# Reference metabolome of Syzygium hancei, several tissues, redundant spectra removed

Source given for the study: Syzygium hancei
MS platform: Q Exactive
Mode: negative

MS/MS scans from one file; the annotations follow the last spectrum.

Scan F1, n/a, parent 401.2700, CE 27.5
{401.2700[1.00] <C25H37O4- (precursor)>,124.0168[0.26] <C6H4O3-•>,152.0118[0.25] <C7H4O4-•>,179.0352[0.13] <C9H7O4->,139.0404[0.11] <C7H7O3->,166.0275[0.08] <C8H6O4-•>,329.1761[0.06] <C20H25O4- loss of C5H12>,95.0140[0.05] <C5H3O2->,165.0195[0.05] <C8H5O4->,235.0979[0.03] <C13H15O4->,151.0041[0.03],123.0089[0.03],65.0033[0.02] <C4HO->,193.0505[0.02] <C10H9O4->,343.1918[0.02] <C21H27O4- loss of C4H10>,138.0327[0.02],275.1286[0.02] <C16H19O4->,315.1605[0.02] <C19H23O4- loss of C6H14>,137.0244[0.01] <C7H5O3->,221.0816[0.01] <C12H13O4->,191.1081[0.01] <C12H15O2->,97.0296[0.01] <C5H5O2->}
Scan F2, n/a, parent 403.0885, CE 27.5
{271.0459[1.00] <C11H11O8->,169.0144[0.83] <C7H5O5->,211.0248[0.69] <C9H7O6->,125.0246[0.61] <C6H5O3->,71.0139[0.50] <C3H3O2->,403.0853[0.43] <C16H19O12- (precursor)>,59.0138[0.42] <C2H3O2->,89.0245[0.38] <C3H5O3->,241.1446[0.34],123.0089[0.33],101.0245[0.28] <C4H5O3->,151.0039[0.24],168.0065[0.23] <C7H4O5-•>,139.0767[0.19] <C8H11O2->,139.0038[0.18],113.0246[0.18] <C5H5O3->,61.9884[0.18],251.0777[0.17] <C9H15O8->,85.0295[0.16] <C4H5O2->,107.0139[0.12],331.0663[0.12],272.0499[0.10]}
Scan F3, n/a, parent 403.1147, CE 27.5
{403.1147[1.00] <C19H19N2O8- (precursor)>,371.0883[0.63] <C18H15N2O7- loss of CH4O>,283.1088[0.55] <C16H15N2O3->,327.0984[0.52] <C17H15N2O5- loss of C2H4O3>,59.0138[0.30] <C2H3O2->,239.1192[0.26] <C15H15N2O->,309.0883[0.24] <C17H13N2O4- loss of C2H6O4>,190.0511[0.17] <C10H8NO3->,241.1091[0.17],253.0620[0.17] <C14H9N2O3->,132.0455[0.15] <C8H6NO->,268.0853[0.12] <C15H12N2O3-•>,75.0088[0.12] <C2H3O3->,224.0957[0.11] <C14H12N2O-•>,160.0400[0.10] <C9H6NO2->,197.1183[0.09],281.0940[0.09] <C16H13N2O3->,255.1145[0.08] <C15H15N2O2->,176.0349[0.08] <C9H6NO3->,267.0770[0.08],372.0920[0.08],158.0251[0.07]}

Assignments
F1 (401.2700): Likely formula C25H38O4 ([M-H]-, ion C25H37O4-).
F2 (403.0885): Ion formula C16H19O12-; adduct and structure open.
F3 (403.1147): Likely formula C19H20N2O8 ([M-H]-, ion C19H19N2O8-).
